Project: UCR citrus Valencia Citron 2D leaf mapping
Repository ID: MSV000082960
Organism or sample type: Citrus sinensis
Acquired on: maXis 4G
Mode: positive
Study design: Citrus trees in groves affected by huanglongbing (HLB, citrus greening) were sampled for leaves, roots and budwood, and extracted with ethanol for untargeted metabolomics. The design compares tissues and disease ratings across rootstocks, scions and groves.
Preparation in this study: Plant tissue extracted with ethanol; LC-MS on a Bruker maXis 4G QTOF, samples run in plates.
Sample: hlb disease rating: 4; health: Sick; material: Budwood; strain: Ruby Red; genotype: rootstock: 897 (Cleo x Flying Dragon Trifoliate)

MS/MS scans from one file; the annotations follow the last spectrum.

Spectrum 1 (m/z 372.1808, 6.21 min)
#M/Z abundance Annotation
203.0337 100 C11H7O4+
153.1273 83 C10H17O+
135.1172 47 C10H15+
204.0399 32
337.1429 21 C21H21O4+
154.1307 18
153.1017 16
81.0687 16
82.0750 8
154.1032 8
163.0400 8
349.0292 8
370.2938 7
83.0864 7 C6H11+
90.9770 7
241.0981 7
350.1234 7
185.0238 6
136.1159 6
243.0754 6
302.8848 6
85.0639 6 C5H9O+
Spectrum 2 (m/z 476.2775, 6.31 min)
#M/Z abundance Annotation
335.2588 100 C21H35O3+
336.2612 27
476.2782 26 C23H43NO7P+ precursor
163.1465 8
269.0703 7
304.2650 7
374.0581 6
436.0838 6
161.1368 5
175.1439 5
135.1155 5
274.9518 5
341.9576 4
457.2031 4
83.0843 4
232.8745 4
305.2678 4 C17H37O4+
199.0450 4
263.2285 4
337.2780 4
384.9695 4
389.0898 4
Spectrum 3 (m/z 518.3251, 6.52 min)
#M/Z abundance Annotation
518.3252 100 C26H49NO7P+ precursor
184.0734 52 C5H15NO4P+
104.1074 16 C5H14NO+
498.4932 4
500.3149 4 C26H47NO6P+
501.3156 3
86.0971 3 C5H12N+
166.0595 2
124.9988 2
399.1242 2
105.1083 2
185.1045 1
455.8068 1
335.2674 1
477.4723 1
497.8633 1
199.0420 1
232.9301 1
343.1036 1
392.9146 1
470.1421 1
287.0273 1
Spectrum 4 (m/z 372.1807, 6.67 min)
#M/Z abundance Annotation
203.0338 100 C11H7O4+
153.1275 27 C10H17O+
135.1170 15 C10H15+
215.0343 11 C12H7O4+
204.0374 8
337.1449 6
147.0438 4 C9H7O2+
93.0697 4
154.1299 4
81.0702 3
131.0472 2
107.0875 2
159.0449 2
355.1524 2
136.1246 1
257.0795 1
187.0406 1
Spectrum 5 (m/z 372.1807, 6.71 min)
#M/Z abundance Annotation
203.0334 100 C11H7O4+
153.1272 29 C10H17O+
135.1175 16 C10H15+
215.0358 14
204.0382 8
147.0437 7 C9H7O2+
93.0690 4
159.0434 3
337.1358 3
107.0841 3
216.0391 3
131.0463 2
257.0849 2
205.0359 2
175.0387 2
202.9899 2
154.1330 2
83.0874 1
81.0707 1
136.1201 1
269.0820 1
217.0347 1
Spectrum 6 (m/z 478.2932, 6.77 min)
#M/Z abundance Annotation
337.2720 100 C21H37O3+
338.2760 25
478.2906 20 C23H45NO7P+ precursor
338.2261 14
339.2797 10
95.0856 8 C7H11+
251.0671 6 C9H16O6P+
364.8935 5
163.1480 5 C12H19+
308.2877 4
176.1580 4
350.8770 4
419.2165 4
449.1156 4
109.1007 4
119.0763 4
179.9889 4
263.2404 4
269.0078 4
269.0771 4
133.0995 3
153.1271 3
Spectrum 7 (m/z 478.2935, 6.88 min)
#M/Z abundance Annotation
478.2919 100 C23H45NO7P+ precursor
337.2748 51 C21H37O3+
306.2831 14
460.2858 13
338.2760 13
222.9745 5
266.9233 3
119.0766 3
424.1914 3
135.1180 3
297.0841 3
251.0395 3
216.0593 3
137.1317 3 C10H17+
337.1983 3
364.8829 3
408.2075 3
142.9491 2
381.0785 2
123.1120 2
148.9567 2
198.0522 2 C5H13NO5P+
Spectrum 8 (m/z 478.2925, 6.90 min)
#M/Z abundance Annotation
478.2960 100 C23H45NO7P+ precursor
337.2733 81 C21H37O3+
460.2833 28 C23H43NO6P+
338.2776 10
216.0627 7 C5H15NO6P+
461.2773 7
417.2399 7 C21H38O6P+
339.2763 4
306.2831 3
155.0094 2
251.2009 2
367.1450 2
463.2855 2
236.2115 2
90.9729 2
263.2539 2
149.0956 2
415.1375 2
462.2937 2
245.2287 2
434.0105 2
151.1481 2
Spectrum 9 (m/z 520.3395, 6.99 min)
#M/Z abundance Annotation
520.3402 100 C26H51NO7P+ precursor
184.0730 47 C5H15NO4P+
104.1074 22 C5H14NO+
124.9990 6 C2H6O4P+
337.2727 3 C21H37O3+
502.3281 3 C26H49NO6P+
105.1110 2
86.0959 2 C5H12N+
185.0767 1
503.3402 1
510.0120 1
443.2585 1
137.1376 1
391.8539 1
289.9151 1
473.1872 1
335.2545 1
429.3386 1
258.1258 1
168.9839 1
424.7787 1
507.9918 1
Spectrum 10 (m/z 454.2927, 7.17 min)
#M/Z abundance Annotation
313.2740 100 C19H37O3+
454.2946 82 C21H45NO7P+ precursor
436.2812 44 C21H43NO6P+
216.0683 19
314.2766 16
437.2846 13
393.2400 10 C19H38O6P+
282.2718 8
239.2361 6 C16H31O+
283.2859 6
198.0548 6
436.3657 6
180.0621 6
265.2020 5
315.2862 5
429.2038 5
173.1505 4
359.2407 4
83.0864 4
406.9553 4
242.9435 4
186.8890 4
Spectrum 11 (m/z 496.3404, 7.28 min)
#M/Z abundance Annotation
496.3403 100 C24H51NO7P+ precursor
184.0733 45 C5H15NO4P+
104.1068 18 C5H14NO+
125.0007 5 C2H6O4P+
478.3319 3
313.2723 3 C19H37O3+
258.1075 2
185.0730 1
86.0959 1
479.3242 1
105.1096 1
184.0202 1
166.0651 1
Spectrum 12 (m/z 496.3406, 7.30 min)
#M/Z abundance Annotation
496.3398 100 C24H51NO7P+ precursor
184.0733 50 C5H15NO4P+
104.1068 14 C5H14NO+
478.3308 3
86.0952 2
479.3357 2
185.0745 2
258.1104 2
124.9978 2
313.2671 2
166.0593 2
313.2914 1
314.2782 1
105.1104 1
186.0799 1
Spectrum 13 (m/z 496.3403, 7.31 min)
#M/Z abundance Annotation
496.3405 100 C24H51NO7P+ precursor
184.0743 77
104.1071 18 C5H14NO+
125.0024 9
313.2766 8 C22H35N+•
185.0768 7
478.3274 6 C24H49NO6P+
478.2486 3
105.1124 3
140.0685 3
433.8831 3
86.0968 3
479.3286 3
494.3146 3
429.8713 3
184.0002 2
185.0553 2
118.9700 2
87.0953 2
314.2779 2
316.9032 2
166.0595 2
Spectrum 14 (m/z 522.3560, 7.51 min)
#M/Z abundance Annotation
184.0725 100 C5H15NO4P+
522.3524 95 C26H53NO7P+ precursor
104.1069 23 C5H14NO+
185.0749 8
348.1449 7
124.9961 7
327.1286 6
339.2823 5
298.9275 5
504.3435 4 C26H51NO6P+
507.4936 4
503.8361 4
520.2814 4
131.0054 4
154.9349 4
256.0573 4
348.9922 4
517.0014 4
507.7260 3
498.4982 3
90.9756 3
266.2550 3
Spectrum 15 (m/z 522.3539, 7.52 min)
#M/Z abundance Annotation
522.3563 100 C26H53NO7P+ precursor
184.0723 76 C5H15NO4P+
104.1080 13
86.0955 7 C5H12N+
504.3401 7
125.0004 6 C2H6O4P+
507.5033 6
498.5093 6
461.0331 4
374.8570 3
505.3526 3
482.8188 3
469.1726 3
185.0722 3
500.9317 3
81.0680 2
230.9543 2
393.0868 2
105.1096 2
474.0460 2
135.1175 2
397.8232 2
Spectrum 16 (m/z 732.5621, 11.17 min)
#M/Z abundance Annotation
570.5097 100 C34H68NO5+
571.5135 42
552.5003 28 C34H66NO4+
280.2650 10
262.2524 9 C18H32N+
572.5161 8
732.5623 7 C40H78NO10+ precursor
553.4998 6
298.2730 6 C18H36NO2+
534.4862 4 C34H64NO3+
263.2399 2
272.2612 2
571.4135 2
250.2490 2
281.2686 2
728.9984 1
344.2824 1
133.1004 1
316.2853 1
245.2271 1
264.2386 1
554.5062 1
Spectrum 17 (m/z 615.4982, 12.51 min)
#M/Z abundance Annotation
615.4993 100 C39H67O5+ precursor
335.2588 14 C21H35O3+
337.2726 12 C21H37O3+
597.4849 11 C39H65O4+
261.2241 7
147.1174 6 C11H15+
338.2749 5
121.1010 4 C9H13+
333.2463 3
523.4484 3 C36H59O2+
243.2112 3 C18H27+
81.0699 3 C6H9+
336.2586 3
95.0863 3 C7H11+
133.1013 3 C10H13+
517.3790 2
598.4976 2
259.2118 2
339.2954 2
175.1440 2
285.2283 2
131.0846 2 C10H11+
Spectrum 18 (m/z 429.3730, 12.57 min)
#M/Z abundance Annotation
429.3720 100 C29H49O2+ precursor
165.0914 62 C10H13O2+
205.1225 17 C13H17O2+
163.1118 11 C11H15O+
149.0963 10 C10H13O+
177.0920 9
427.3045 9
150.0994 6
360.7999 6
90.9779 5
412.3742 5
162.0677 5
187.1511 5
336.3203 5
233.1552 5
191.1045 5
173.0972 4
175.1089 4
159.0848 4
173.1340 4
159.1147 4
176.0845 4
Spectrum 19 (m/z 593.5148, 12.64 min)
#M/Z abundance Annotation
337.2727 100 C21H37O3+
313.2754 81
575.5018 37 C37H67O4+
576.5127 22 C37H68O4+•
313.2342 18
163.1454 16
314.2751 15
239.2356 14
263.2350 12
338.2798 12
83.0860 11 C6H11+
245.2253 8 C18H29+
577.5025 6
95.0846 6 C7H11+
339.2802 5
257.2473 5 C16H33O2+
263.2033 5
101.0727 4
81.0681 4
246.2214 4
315.2852 4
331.2844 4
Spectrum 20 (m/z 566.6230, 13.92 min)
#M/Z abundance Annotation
566.6221 100 C38H80NO+ precursor
282.3151 54 C19H40N+
520.5829 18 C36H74N+
521.5841 12
511.5753 8
510.5616 7 C34H72NO+
226.9507 7
283.3209 6
158.9657 6
310.3125 5
221.9039 5
254.2821 4
492.5461 4
275.1717 4
352.8131 3
233.9052 3
283.2984 3 C19H39O+
282.2752 3
387.9287 3
563.2809 3
339.0044 3
340.0465 3

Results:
1 (372.1808): C21H26NO5+; most likely C21H22O5 as [M+NH4]+. No structure assigned. Likely class: Coumarins and derivatives.
Possible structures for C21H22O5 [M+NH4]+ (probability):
  Lansiumarin C, C=C(C)C(O)CCC(C)=CCOc1c2occc2cc2ccc(=O)oc12, p=21%
  Epoxybergamottin, CC(=CCOc1c2ccoc2cc2oc(=O)ccc12)CCC1OC1(C)C, p=8%
  CC(=CCOc1c2occc2cc2ccc(=O)oc12)CC=CC(C)(C)O, p=5%
  CC(=CCOc1c2occc2cc2ccc(=O)oc12)CCCC1(C)CO1, p=3%
  none of these, p=63%
2 (476.2775): Level 3: LPE 18:3 | C23H42NO7P | [M+H]+.
3 (518.3251): Lipid: LPC 18:3 (C26H48NO7P, [M+H]+). The chain is known only by its carbons and double bonds.
4 (372.1807): C21H26NO5+; most likely C21H22O5 as [M+NH4]+. No structure assigned.
Possible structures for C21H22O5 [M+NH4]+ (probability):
  Epoxybergamottin, CC(=CCOc1c2ccoc2cc2oc(=O)ccc12)CCC1OC1(C)C, p=17%
  none of these, p=83%
5 (372.1807): C21H26NO5+; most likely C21H22O5 as [M+NH4]+. No structure assigned. Likely class: Coumarins and derivatives.
Possible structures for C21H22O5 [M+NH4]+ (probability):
  Epoxybergamottin, CC(=CCOc1c2ccoc2cc2oc(=O)ccc12)CCC1OC1(C)C, p=17%
  none of these, p=83%
6 (478.2932): [M+H]+ of LPE 18:2, C23H44NO7P (rule-based lipid annotation).
7 (478.2935): lysophosphatidylethanolamine; LPE 18:2; C23H44NO7P; [M+H]+.
8 (478.2925): Lipid: LPE 18:2 (C23H44NO7P, [M+H]+).
9 (520.3395): [M+H]+ of LPC 18:2, C26H50NO7P (rule-based lipid annotation).
10 (454.2927): [M+H]+ of LPE 16:0, C21H44NO7P (rule-based lipid annotation).
11 (496.3404): [M+H]+ of LPC 16:0, C24H50NO7P (rule-based lipid annotation).
12 (496.3406): lysophosphatidylcholine; LPC 16:0; C24H50NO7P; [M+H]+.
13 (496.3403): Level 3: LPC 16:0 | C24H50NO7P | [M+H]+.
14 (522.3560): [M+H]+ of LPC 18:1, C26H52NO7P (rule-based lipid annotation).
15 (522.3539): Fragments are those of a lysophosphatidylcholine. Mass fits LPC 18:1, C26H52NO7P, as [M+H]+.
16 (732.5621): C40H78NO10+; most likely C40H77NO10 as [M+H]+. No structure assigned. Likely class: Sphingolipids.
17 (615.4982): Tentative composition C39H67O5+.
18 (429.3730): The ion is C29H49O2+.
19 (593.5148): C37H69O5+; most likely C37H68O5 as [M+H]+. No structure assigned. Likely class: Glycerolipids.
20 (566.6230): The ion is C38H80NO+.
